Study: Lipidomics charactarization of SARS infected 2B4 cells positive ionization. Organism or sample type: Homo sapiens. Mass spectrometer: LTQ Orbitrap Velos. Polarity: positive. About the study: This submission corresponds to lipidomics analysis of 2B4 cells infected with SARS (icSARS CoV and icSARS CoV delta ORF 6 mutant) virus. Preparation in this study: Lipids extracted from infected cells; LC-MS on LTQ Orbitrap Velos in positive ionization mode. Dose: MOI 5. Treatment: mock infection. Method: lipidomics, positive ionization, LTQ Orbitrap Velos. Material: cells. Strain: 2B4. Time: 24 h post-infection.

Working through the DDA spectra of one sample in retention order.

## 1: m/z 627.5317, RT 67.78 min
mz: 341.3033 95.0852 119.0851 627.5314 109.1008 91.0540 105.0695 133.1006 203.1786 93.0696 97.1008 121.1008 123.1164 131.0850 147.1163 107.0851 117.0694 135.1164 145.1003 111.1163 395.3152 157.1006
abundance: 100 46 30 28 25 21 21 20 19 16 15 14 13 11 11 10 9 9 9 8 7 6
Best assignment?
Assigned ions: 341.3033 C21H41O3+, 119.0851 C9H11+, 95.0852 C7H11+. Likely formula C41H72O5 ([M+H-H2O]+, ion C41H71O4+). Class: Glycerolipids.

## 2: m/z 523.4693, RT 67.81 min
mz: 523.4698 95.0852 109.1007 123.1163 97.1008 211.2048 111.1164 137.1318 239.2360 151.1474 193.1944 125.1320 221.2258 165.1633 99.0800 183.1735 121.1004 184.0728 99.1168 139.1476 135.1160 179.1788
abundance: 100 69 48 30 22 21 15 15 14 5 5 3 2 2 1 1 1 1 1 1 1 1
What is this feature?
The ion is C33H63O4+. Class: Glycerolipids.

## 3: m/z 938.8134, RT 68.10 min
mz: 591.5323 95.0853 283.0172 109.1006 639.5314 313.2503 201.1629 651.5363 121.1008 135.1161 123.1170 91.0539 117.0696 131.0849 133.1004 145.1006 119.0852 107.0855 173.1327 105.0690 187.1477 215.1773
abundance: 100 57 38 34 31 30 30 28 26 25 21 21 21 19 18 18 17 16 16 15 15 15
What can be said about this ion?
Fragments: 639.5314 C42H71O4+, 591.5323 C38H71O4+, 109.1006 C8H13+, 95.0853 C7H11+. [M+NH4]+ of TG 57:6, C60H104O6 (rule-based lipid annotation).

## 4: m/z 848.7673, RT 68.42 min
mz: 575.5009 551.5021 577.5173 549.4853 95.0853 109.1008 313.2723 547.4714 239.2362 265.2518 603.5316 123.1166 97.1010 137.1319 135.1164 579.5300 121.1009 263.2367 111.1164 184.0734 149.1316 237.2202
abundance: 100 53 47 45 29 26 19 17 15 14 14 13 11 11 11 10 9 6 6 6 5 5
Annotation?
Main product ions: 577.5173 C37H69O4+, 575.5009 C37H67O4+, 551.5021 C35H67O4+, 549.4853 C35H65O4+, 109.1008 C8H13+, 95.0853 C7H11+. Lipid: TG 50:2 (C53H98O6, [M+NH4]+).

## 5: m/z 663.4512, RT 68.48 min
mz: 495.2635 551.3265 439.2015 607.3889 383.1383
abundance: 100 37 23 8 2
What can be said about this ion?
Main product ions: 551.3265 C34H48O4P+, 495.2635 C30H40O4P+. Putatively Tris(2,4-di-tert-butylphenyl)phosphate (C42H63O4P, [M+H]+): CC(C)(C)c1ccc(OP(=O)(Oc2ccc(C(C)(C)C)cc2C(C)(C)C)Oc2ccc(C(C)(C)C)cc2C(C)(C)C)c(C(C)(C)C)c1. Class: Organic acids and derivatives > Organic phosphoric acids and derivatives.

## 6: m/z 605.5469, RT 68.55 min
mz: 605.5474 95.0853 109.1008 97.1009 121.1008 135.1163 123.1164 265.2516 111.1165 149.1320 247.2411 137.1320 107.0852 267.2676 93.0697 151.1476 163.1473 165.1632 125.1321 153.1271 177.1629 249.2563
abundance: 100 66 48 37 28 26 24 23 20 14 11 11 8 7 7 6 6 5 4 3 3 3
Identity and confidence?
Likely formula C39H74O5 ([M+H-H2O]+, ion C39H73O4+). Class: Glycerolipids.

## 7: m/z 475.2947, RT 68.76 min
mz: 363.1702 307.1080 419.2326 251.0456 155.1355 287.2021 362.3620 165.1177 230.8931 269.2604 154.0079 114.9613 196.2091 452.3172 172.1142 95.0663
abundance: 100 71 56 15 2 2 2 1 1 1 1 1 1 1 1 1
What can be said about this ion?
Fragments: 419.2326 C24H36O4P+, 363.1702 C20H28O4P+, 307.1080 C16H20O4P+. Likely formula C28H43O4P ([M+H]+, ion C28H44O4P+). Class: Organic phosphoric acids and derivatives.
Possible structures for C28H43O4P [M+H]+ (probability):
  bis(2,4-ditert-butylphenyl) hydrogen phosphate, CC(C)(C)c1ccc(OP(=O)(O)Oc2ccc(C(C)(C)C)cc2C(C)(C)C)c(C(C)(C)C)c1: 36%
  not listed: 64%

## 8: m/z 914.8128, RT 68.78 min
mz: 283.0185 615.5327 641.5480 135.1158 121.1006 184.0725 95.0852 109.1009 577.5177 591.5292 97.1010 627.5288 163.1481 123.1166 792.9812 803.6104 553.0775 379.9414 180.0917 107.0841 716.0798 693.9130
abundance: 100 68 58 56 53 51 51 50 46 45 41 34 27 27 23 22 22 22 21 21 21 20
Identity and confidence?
Fragments: 641.5480 C42H73O4+, 615.5327 C40H71O4+. Lipid: TG 55:4 (C58H104O6, [M+NH4]+).

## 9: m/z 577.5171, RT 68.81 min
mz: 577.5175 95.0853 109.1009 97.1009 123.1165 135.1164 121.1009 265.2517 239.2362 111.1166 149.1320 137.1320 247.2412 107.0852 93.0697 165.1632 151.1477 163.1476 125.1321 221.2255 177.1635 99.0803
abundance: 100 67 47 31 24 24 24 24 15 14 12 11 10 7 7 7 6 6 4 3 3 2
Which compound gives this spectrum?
Fragments: 109.1009 C8H13+, 95.0853 C7H11+. The ion is C37H69O4+. Class: Glycerolipids.

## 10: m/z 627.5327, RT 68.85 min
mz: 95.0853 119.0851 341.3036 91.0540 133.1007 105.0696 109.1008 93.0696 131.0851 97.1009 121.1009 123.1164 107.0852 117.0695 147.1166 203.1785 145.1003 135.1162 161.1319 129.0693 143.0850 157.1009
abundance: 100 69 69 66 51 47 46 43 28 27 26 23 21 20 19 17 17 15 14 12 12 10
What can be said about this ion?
Fragments: 341.3036 C21H41O3+, 133.1007 C10H13+, 119.0851 C9H11+, 105.0696 C8H9+, 95.0853 C7H11+, 91.0540 C7H7+. Likely formula C41H72O5 ([M+H-H2O]+, ion C41H71O4+). Class: Glycerolipids.

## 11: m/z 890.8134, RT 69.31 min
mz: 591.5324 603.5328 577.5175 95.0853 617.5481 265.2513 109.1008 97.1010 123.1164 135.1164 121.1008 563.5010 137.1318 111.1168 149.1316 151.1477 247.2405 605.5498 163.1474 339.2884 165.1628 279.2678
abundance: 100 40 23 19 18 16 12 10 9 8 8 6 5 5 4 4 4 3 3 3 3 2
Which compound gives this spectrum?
Peaks explained: 603.5328 C39H71O4+, 591.5324 C38H71O4+, 577.5175 C37H69O4+, 95.0853 C7H11+. Level 3: TG 53:2 | C56H104O6 | [M+NH4]+. Sum composition; the individual chains are not resolved.

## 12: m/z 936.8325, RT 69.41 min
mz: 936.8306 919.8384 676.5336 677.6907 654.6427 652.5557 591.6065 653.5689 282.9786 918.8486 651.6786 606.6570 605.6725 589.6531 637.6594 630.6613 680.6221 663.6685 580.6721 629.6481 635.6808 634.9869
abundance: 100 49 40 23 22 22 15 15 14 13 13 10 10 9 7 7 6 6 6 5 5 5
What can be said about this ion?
No confident match or formula.

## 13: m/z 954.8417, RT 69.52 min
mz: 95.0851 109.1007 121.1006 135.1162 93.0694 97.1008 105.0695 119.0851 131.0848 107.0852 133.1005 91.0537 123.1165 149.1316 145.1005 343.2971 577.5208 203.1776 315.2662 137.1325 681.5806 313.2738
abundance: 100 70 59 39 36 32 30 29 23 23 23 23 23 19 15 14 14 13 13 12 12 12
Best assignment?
Tentative composition C61H112NO6+.

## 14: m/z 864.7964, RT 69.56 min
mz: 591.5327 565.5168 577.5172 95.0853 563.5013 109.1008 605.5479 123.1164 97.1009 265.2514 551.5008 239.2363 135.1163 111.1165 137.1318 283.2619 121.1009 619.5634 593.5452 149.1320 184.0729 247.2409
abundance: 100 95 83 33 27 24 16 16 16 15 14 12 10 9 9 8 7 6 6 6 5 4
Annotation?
Assigned ions: 591.5327 C38H71O4+, 577.5172 C37H69O4+, 565.5168 C36H69O4+, 563.5013 C36H67O4+, 109.1008 C8H13+, 95.0853 C7H11+. triacylglycerol; TG 51:1; C54H102O6; [M+NH4]+.

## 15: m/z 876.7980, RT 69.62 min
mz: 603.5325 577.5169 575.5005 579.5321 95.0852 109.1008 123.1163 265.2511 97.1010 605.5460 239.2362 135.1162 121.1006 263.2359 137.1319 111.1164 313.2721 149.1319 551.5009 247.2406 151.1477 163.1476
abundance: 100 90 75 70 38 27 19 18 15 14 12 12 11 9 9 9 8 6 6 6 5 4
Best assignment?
Lipid: TG 52:2 (C55H102O6, [M+NH4]+).

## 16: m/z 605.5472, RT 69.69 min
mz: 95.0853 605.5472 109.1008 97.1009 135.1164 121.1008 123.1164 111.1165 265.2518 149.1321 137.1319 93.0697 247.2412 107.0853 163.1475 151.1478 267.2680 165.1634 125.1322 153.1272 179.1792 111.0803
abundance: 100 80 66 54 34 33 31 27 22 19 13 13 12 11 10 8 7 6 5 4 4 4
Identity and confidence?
The ion is C39H73O4+. Class: Glycerolipids.

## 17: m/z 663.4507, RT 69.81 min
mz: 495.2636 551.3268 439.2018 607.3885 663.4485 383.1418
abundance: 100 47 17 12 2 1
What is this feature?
[M+H]+, C42H63O4P, CC(C)(C)c1ccc(OP(=O)(Oc2ccc(C(C)(C)C)cc2C(C)(C)C)Oc2ccc(C(C)(C)C)cc2C(C)(C)C)c(C(C)(C)C)c1, Tris(2,4-di-tert-butylphenyl)phosphate [level 2]. Class: Organic acids and derivatives > Organic phosphoric acids and derivatives.

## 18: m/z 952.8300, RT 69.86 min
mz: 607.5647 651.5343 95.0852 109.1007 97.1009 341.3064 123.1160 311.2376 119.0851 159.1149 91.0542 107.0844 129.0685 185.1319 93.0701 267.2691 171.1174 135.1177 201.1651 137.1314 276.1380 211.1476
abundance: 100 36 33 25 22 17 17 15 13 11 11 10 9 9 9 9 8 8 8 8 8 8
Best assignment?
triacylglycerol; TG 58:6; C61H106O6; [M+NH4]+.

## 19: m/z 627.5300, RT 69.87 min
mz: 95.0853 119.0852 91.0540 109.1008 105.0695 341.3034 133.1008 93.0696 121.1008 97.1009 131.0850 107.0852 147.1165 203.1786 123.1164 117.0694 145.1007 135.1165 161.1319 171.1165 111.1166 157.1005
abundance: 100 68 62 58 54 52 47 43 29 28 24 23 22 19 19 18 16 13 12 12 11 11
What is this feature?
Likely formula C41H72O5 ([M+H-H2O]+, ion C41H71O4+). Class: Glycerolipids.

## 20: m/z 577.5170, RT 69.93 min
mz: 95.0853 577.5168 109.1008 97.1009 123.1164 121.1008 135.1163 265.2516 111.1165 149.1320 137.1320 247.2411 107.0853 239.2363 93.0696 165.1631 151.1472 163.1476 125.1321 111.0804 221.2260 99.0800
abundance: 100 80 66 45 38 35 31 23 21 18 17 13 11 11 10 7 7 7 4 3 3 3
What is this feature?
Assigned ions: 123.1164 C9H15+, 109.1008 C8H13+, 97.1009 C7H13+, 95.0853 C7H11+. The ion is C37H69O4+. Class: Glycerolipids.

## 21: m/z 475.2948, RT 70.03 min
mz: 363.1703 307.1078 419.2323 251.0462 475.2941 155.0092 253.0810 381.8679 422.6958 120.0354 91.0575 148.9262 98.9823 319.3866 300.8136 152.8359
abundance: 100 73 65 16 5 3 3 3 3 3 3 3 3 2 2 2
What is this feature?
Likely formula C28H43O4P ([M+H]+, ion C28H44O4P+). Class: Organic phosphoric acids and derivatives.
Possible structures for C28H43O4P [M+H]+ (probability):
  bis(2,4-ditert-butylphenyl) hydrogen phosphate, CC(C)(C)c1ccc(OP(=O)(O)Oc2ccc(C(C)(C)C)cc2C(C)(C)C)c(C(C)(C)C)c1: 35%
  not listed: 65%

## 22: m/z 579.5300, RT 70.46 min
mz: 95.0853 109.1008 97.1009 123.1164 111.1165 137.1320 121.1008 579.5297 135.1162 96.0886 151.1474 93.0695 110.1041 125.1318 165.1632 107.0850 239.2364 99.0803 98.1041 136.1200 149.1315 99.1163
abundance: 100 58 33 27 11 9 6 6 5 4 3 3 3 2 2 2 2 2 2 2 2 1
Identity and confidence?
The ion is C37H71O4+. Class: Glycerolipids.

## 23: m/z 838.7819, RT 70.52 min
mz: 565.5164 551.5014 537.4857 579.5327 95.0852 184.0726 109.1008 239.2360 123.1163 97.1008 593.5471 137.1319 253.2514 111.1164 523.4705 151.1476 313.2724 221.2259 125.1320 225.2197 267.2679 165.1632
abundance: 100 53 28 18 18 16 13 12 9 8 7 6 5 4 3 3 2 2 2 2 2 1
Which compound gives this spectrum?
[M+NH4]+ of TG 49:0, C52H100O6 (rule-based lipid annotation).

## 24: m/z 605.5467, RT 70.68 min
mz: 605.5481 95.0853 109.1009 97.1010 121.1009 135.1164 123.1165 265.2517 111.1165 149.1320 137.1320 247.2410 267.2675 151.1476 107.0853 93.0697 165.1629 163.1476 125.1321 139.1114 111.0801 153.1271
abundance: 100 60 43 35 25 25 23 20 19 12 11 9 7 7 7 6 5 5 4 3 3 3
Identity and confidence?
The ion is C39H73O4+. Class: Glycerolipids.

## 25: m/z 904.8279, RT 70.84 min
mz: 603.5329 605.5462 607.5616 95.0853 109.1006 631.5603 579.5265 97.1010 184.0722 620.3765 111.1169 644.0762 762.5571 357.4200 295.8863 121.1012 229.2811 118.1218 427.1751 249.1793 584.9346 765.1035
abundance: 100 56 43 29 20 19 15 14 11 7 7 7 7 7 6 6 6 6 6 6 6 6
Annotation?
Fragments: 607.5616 C39H75O4+, 605.5462 C39H73O4+, 603.5329 C39H71O4+, 109.1006 C8H13+, 97.1010 C7H13+, 95.0853 C7H11+. Lipid: TG 54:2 (C57H106O6, [M+NH4]+).
